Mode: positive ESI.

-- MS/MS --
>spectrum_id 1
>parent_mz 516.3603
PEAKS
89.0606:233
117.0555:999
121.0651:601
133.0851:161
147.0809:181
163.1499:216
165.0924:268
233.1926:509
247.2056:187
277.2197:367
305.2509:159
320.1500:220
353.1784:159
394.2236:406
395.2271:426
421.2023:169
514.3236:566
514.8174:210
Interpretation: Unassigned. It comes off at 7.2 min.

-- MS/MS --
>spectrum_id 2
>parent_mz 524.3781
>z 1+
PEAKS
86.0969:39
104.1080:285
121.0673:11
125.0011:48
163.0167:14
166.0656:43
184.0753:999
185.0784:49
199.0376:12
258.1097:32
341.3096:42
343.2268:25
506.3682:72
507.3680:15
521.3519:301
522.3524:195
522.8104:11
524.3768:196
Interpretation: Composition C26H55NO7P+; not identified further. Class: Glycerophospholipids. It comes off at 7.2 min.
Peak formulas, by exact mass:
  104.1080 = C5H14NO+
  166.0656 = C12H8N+
  184.0753 = C12H10NO+

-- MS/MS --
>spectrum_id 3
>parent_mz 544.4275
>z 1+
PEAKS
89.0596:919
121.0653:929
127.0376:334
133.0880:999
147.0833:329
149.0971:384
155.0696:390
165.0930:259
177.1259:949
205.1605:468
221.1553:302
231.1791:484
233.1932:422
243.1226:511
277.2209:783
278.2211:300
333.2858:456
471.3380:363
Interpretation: Composition C30H58NO7+; not identified further. It comes off at 7.6 min.
Peak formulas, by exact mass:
  121.0653 = C8H9O+
  127.0376 = C6H7O3+
  149.0971 = C10H13O+
  155.0696 = C8H11O3+
  177.1259 = C12H17O+
  243.1226 = C12H19O5+

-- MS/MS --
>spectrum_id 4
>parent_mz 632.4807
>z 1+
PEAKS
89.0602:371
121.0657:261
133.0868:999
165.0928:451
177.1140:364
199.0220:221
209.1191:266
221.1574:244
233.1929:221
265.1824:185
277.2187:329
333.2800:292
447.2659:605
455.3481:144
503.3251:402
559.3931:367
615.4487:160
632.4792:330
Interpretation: Composition C34H66NO9+; not identified further. It comes off at 7.8 min.
Peak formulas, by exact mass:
  121.0657 = C8H9O+
  199.0220 = C8H7O6+
  333.2800 = C22H37O2+
  615.4487 = C34H63O9+ (NH3 lost)
  632.4792 = C34H66NO9+ (precursor)

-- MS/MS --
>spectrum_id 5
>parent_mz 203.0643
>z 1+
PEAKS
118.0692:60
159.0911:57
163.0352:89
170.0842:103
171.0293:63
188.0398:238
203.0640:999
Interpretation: Composition C11H11N2S+; not identified further. It comes off at 12.0 min.
Peak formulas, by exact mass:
  159.0911 = C10H11N2+ (CS lost)
  203.0640 = C11H11N2S+ (precursor)
Structure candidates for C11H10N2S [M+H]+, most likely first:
  1,6-dimethyl-[1,3]thiazolo[3,2-a]benzimidazole, Cc1ccc2c(c1)nc1scc(C)n12 0.13
  Cc1ccc2nc3scc(C)n3c2c1 (in silico) 0.05
  not listed 0.82

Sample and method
Sample origin: Homo sapiens
Instrument: maXis
Preparation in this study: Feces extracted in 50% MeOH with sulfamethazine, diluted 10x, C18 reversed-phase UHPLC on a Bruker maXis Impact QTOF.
Method: C18 RP-UHPLC, Bruker maXis Impact
Material: feces
Extract: 50% methanol
Treatment: with buffer
Clinical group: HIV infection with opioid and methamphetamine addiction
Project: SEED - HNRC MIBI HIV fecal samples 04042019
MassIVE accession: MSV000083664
